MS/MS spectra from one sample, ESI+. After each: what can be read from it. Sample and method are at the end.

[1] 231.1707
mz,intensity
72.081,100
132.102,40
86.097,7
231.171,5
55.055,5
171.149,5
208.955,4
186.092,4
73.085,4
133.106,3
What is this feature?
Likely formula C11H22N2O3 ([M+H]+, ion C11H23N2O3+). Class: Carboxylic acids and derivatives. Eluted at 1.9 min.
Peaks: 231.171 = precursor | 171.149 = C9H19N2O+ | 132.102 = C6H14NO2+ | 86.097 = C5H12N+ | 72.081 = C4H10N+ | 55.055 = C4H7+
Candidates for C11H22N2O3 [M+H]+, with the chance of each: Valylleucine, CC(C)CC(NC(=O)C(N)C(C)C)C(=O)O (8%) | ValylIsoleucine, CCC(C)C(NC(=O)C(N)C(C)C)C(=O)O (5%) | something else (87%)

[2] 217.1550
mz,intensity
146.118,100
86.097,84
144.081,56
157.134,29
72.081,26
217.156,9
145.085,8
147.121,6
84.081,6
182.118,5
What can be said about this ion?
Likely formula C10H20N2O3 ([M+H]+, ion C10H21N2O3+). Eluted at 2.0 min.
Peaks: 217.156 = precursor | 182.118 = C10H16NO2+ | 157.134 = C8H17N2O+ | 146.118 = C7H16NO2+ | 86.097 = C5H12N+ | 84.081 = C5H10N+ | 72.081 = C4H10N+
Candidates for C10H20N2O3 [M+H]+, with the chance of each: COC(=O)C(CC(C)C)NC(=O)C(C)N (in silico) (7%) | CCC(C)C(NC(=O)C(C)N)C(=O)OC (in silico) (3%) | something else (90%)

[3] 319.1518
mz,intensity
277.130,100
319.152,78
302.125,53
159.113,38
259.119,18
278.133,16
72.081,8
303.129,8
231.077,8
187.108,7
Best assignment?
Best ion formula, uncertain: C14H19N6O3+. Eluted at 2.0 min.
Peaks: 319.152 = precursor | 302.125 = C14H16N5O3+ | 277.130 = C13H17N4O3+ | 259.119 = C13H15N4O2+ | 231.077 = C12H11N2O3+ | 187.108 = C8H15N2O3+ | 159.113 = C7H15N2O2+ | 72.081 = C4H10N+

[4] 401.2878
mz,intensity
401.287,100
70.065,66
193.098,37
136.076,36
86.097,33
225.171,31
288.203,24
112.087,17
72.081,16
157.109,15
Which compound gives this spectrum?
Likely formula C18H36N6O4 ([M+H]+, ion C18H37N6O4+). Class: Polypeptides. Eluted at 2.0 min.
Peaks: 401.287 = precursor | 288.203 = C12H26N5O3+ | 225.171 = C11H21N4O+ | 193.098 = C10H13N2O2+ | 157.109 = C6H13N4O+ | 136.076 = C8H10NO+ | 112.087 = C5H10N3+ | 86.097 = C5H12N+ | 72.081 = C4H10N+ | 70.065 = C4H8N+

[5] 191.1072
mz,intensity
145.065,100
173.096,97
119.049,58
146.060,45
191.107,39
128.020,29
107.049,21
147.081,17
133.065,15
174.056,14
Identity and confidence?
Ion formula C12H15O2+; adduct and structure open. Eluted at 2.0 min.
Peaks: 191.107 = precursor | 173.096 = C12H13O+ | 147.081 = C10H11O+ | 145.065 = C10H9O+ | 133.065 = C9H9O+ | 119.049 = C8H7O+ | 107.049 = C7H7O+
Candidates for C12H14O2 [M+H]+, with the chance of each: Butylphthalide, CCCCC1OC(=O)c2ccccc21 (26%) | CC12CCC(Cc3cc(O)ccc31)O2 (3%) | something else (71%)

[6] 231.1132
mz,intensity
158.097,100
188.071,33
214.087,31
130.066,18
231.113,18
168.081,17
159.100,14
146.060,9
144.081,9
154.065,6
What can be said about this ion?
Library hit: Tetrahydroharman-3-carboxylic acid; C13H14N2O2; [M+H]+; CC1NC(C(=O)O)Cc2c1[nH]c1ccccc21. Eluted at 2.1 min.
Peaks: 231.113 = precursor | 214.087 = C13H12NO2+ | 188.071 = C11H10NO2+ | 168.081 = C12H10N+ | 158.097 = C11H12N+ | 154.065 = C11H8N+ | 146.060 = C9H8NO+ | 144.081 = C10H10N+ | 130.066 = C9H8N+ indolylmethyl (quinolinium)

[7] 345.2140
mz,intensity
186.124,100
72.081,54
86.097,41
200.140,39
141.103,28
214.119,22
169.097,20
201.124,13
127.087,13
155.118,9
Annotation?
Likely formula C15H28N4O5 ([M+H]+, ion C15H29N4O5+). Eluted at 2.1 min.
Peaks: 214.119 = C9H16N3O3+ | 201.124 = C9H17N2O3+ | 200.140 = C9H18N3O2+ | 186.124 = C8H16N3O2+ | 169.097 = C8H13N2O2+ | 155.118 = C8H15N2O+ | 141.103 = C7H13N2O+ | 127.087 = C6H11N2O+ | 86.097 = C5H12N+ | 72.081 = C4H10N+

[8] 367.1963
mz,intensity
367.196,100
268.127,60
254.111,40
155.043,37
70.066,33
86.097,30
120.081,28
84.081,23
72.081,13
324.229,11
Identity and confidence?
Likely formula C15H28N4O5 ([M+Na]+, ion C15H28N4NaO5+). Eluted at 2.1 min.
Peaks: 367.196 = precursor | 268.127 = C10H19N3NaO4+ | 254.111 = C9H17N3NaO4+ | 155.043 = C4H8N2NaO3+ | 120.081 = C8H10N+ | 86.097 = C5H12N+ | 84.081 = C5H10N+ | 72.081 = C4H10N+ | 70.066 = C4H8N+

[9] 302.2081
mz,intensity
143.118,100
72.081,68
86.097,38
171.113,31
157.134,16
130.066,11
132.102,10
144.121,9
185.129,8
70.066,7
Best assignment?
Likely formula C14H27N3O4 ([M+H]+, ion C14H28N3O4+). Eluted at 2.1 min.
Peaks: 185.129 = C9H17N2O2+ | 171.113 = C8H15N2O2+ | 157.134 = C8H17N2O+ | 143.118 = C7H15N2O+ | 132.102 = C6H14NO2+ | 130.066 = C9H8N+ | 86.097 = C5H12N+ | 72.081 = C4H10N+ | 70.066 = C4H8N+
Candidates for C14H27N3O4 [M+H]+, with the chance of each: Ala-Val-Ile, CCC(C)C(NC(=O)C(NC(=O)C(C)N)C(C)C)C(=O)O (18%) | Ala-Val-Leu, CC(C)CC(NC(=O)C(NC(=O)C(C)N)C(C)C)C(=O)O (12%) | something else (70%)

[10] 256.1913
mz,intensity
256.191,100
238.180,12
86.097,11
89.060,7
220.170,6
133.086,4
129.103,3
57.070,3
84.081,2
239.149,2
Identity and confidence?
Ion formula C14H26NO3+; adduct and structure open. Eluted at 2.1 min.
Peaks: 256.191 = precursor | 238.180 = C14H24NO2+ | 220.170 = C14H22NO+ | 86.097 = C5H12N+ | 84.081 = C5H10N+ | 57.070 = C4H9+

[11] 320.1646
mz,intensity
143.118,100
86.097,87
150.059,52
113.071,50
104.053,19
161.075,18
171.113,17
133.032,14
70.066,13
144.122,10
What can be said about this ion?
Likely formula C13H25N3O4S ([M+H]+, ion C13H26N3O4S+). Eluted at 2.2 min.
Peaks: 171.113 = C8H15N2O2+ | 161.075 = C6H13N2OS+ | 150.059 = C5H12NO2S+ | 143.118 = C7H15N2O+ | 133.032 = C5H9O2S+ | 113.071 = C5H9N2O+ | 104.053 = C4H10NS+ | 86.097 = C5H12N+ | 70.066 = C4H8N+
Candidates for C13H25N3O4S [M+H]+, with the chance of each: Gly-Leu-Met, CSCCC(NC(=O)C(CC(C)C)NC(=O)CN)C(=O)O (21%) | Gly-Ile-Met, CCC(C)C(NC(=O)CN)C(=O)NC(CCSC)C(=O)O (4%) | something else (75%)

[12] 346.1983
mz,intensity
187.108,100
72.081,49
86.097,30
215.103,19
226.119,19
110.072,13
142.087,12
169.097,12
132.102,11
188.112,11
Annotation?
Likely formula C15H27N3O6 ([M+H]+, ion C15H28N3O6+). Eluted at 2.2 min.
Peaks: 226.119 = C10H16N3O3+ | 215.103 = C9H15N2O4+ | 187.108 = C8H15N2O3+ | 169.097 = C8H13N2O2+ | 142.087 = C7H12NO2+ | 132.102 = C6H14NO2+ | 110.072 = C5H8N3+ | 86.097 = C5H12N+ | 72.081 = C4H10N+
Candidates for C15H27N3O6 [M+H]+, with the chance of each: Val-Asp-Ile, CCC(C)C(NC(=O)C(CC(=O)O)NC(=O)C(N)C(C)C)C(=O)O (9%) | Val-Asp-Leu, CC(C)CC(NC(=O)C(CC(=O)O)NC(=O)C(N)C(C)C)C(=O)O (7%) | something else (84%)

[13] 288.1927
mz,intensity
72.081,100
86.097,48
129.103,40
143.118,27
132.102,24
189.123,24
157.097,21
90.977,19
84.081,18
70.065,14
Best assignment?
Likely formula C13H25N3O4 ([M+H]+, ion C13H26N3O4+). Eluted at 2.2 min.
Peaks: 189.123 = C8H17N2O3+ | 157.097 = C7H13N2O2+ | 143.118 = C7H15N2O+ | 132.102 = C6H14NO2+ | 129.103 = C6H13N2O+ | 86.097 = C5H12N+ | 84.081 = C5H10N+ | 72.081 = C4H10N+ | 70.065 = C4H8N+
Candidates for C13H25N3O4 [M+H]+, with the chance of each: Val-Gly-Ile, CCC(C)C(NC(=O)CNC(=O)C(N)C(C)C)C(=O)O (36%) | Val-Gly-Leu, CC(C)CC(NC(=O)CNC(=O)C(N)C(C)C)C(=O)O (9%) | something else (55%)

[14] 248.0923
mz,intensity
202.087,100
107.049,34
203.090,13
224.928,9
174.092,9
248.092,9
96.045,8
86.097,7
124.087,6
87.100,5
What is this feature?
Best ion formula, uncertain: C13H14NO4+. Eluted at 2.2 min.
Peaks: 248.092 = precursor | 202.087 = C12H12NO2+ | 174.092 = C11H12NO+ | 107.049 = C7H7O+ | 96.045 = C5H6NO+

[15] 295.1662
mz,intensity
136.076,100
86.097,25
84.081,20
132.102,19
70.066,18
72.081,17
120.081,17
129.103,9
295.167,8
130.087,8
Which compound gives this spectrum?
Likely formula C15H22N2O4 ([M+H]+, ion C15H23N2O4+). Class: Carboxylic acids and derivatives. Eluted at 2.3 min.
Peaks: 295.167 = precursor | 136.076 = C8H10NO+ | 132.102 = C6H14NO2+ | 130.087 = C6H12NO2+ | 129.103 = C6H13N2O+ | 120.081 = C8H10N+ | 86.097 = C5H12N+ | 84.081 = C5H10N+ | 72.081 = C4H10N+ | 70.066 = C4H8N+

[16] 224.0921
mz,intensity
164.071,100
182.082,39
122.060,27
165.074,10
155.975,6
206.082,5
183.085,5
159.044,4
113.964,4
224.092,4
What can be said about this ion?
Likely formula C11H13NO4 ([M+H]+, ion C11H14NO4+). Class: Phenylpropanoic acids. Eluted at 2.3 min.
Peaks: 224.092 = precursor | 206.082 = C11H12NO3+ | 182.082 = C9H12NO3+ | 164.071 = C9H10NO2+ | 159.044 = C10H7O2+ | 122.060 = C7H8NO+
Candidates for C11H13NO4 [M+H]+, with the chance of each: 3-(3-acetamido-4-hydroxyphenyl)propanoic acid, CC(=O)Nc1cc(CCC(=O)O)ccc1O (26%) | something else (74%)

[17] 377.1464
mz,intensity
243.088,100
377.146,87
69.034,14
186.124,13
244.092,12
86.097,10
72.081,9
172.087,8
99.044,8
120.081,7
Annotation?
Formula C17H20N4O6, ion [M+H]+. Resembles Riboflavin (Cc1cc2nc3c(=O)[nH]c(=O)nc-3n(CC(O)C(O)C(O)CO)c2cc1C) but not peak for peak; possibly an isomer. Eluted at 2.4 min.
Peaks: 377.146 = precursor | 243.088 = C12H11N4O2+ | 172.087 = C10H10N3+ | 99.044 = C5H7O2+ | 69.034 = C4H5O+

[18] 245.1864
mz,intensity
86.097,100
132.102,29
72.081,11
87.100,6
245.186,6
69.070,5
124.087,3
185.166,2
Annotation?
[M+H]+ of H-Leu-Ile-OH (C12H24N2O3); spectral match. C(C)C(C)C(NC(=O)C(N)CC(C)C)C(=O)O No standard was run, so an isomer is possible. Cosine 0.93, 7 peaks. Eluted at 2.5 min.
Peaks: 245.186 = precursor | 185.166 = C10H21N2O+ | 132.102 = C6H14NO2+ | 86.097 = C5H12N+ | 72.081 = C4H10N+ | 69.070 = C5H9+

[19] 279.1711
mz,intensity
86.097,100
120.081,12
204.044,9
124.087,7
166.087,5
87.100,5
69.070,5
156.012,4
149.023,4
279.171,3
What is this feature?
Likely formula C15H22N2O3 ([M+H]+, ion C15H23N2O3+). Eluted at 2.5 min.
Peaks: 279.171 = precursor | 166.087 = C9H12NO2+ | 149.023 = C8H5O3+ | 120.081 = C8H10N+ | 86.097 = C5H12N+ | 69.070 = C5H9+
Candidates for C15H22N2O3 [M+H]+, with the chance of each: H-Ile-Phe, CCC(C)C(N)C(=O)NC(Cc1ccccc1)C(=O)O (16%) | H-Leu-Phe-OH, CC(C)CC(N)C(=O)NC(Cc1ccccc1)C(=O)O (12%) | something else (72%)

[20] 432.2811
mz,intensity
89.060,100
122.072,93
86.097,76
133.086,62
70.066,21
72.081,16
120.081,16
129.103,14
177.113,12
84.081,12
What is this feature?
Ion formula C18H42NO10+; adduct and structure open. Eluted at 2.5 min.
Peaks: 177.113 = C8H17O4+ | 133.086 = C6H13O3+ | 89.060 = C4H9O2+

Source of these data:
Sample origin: Homo sapiens
Instrument: Q Exactive
Preparation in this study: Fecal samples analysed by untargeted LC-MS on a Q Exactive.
Material: feces
Clinical group: inflammatory bowel disease
Project: IBD Stool Samples Metabolomics
Tags: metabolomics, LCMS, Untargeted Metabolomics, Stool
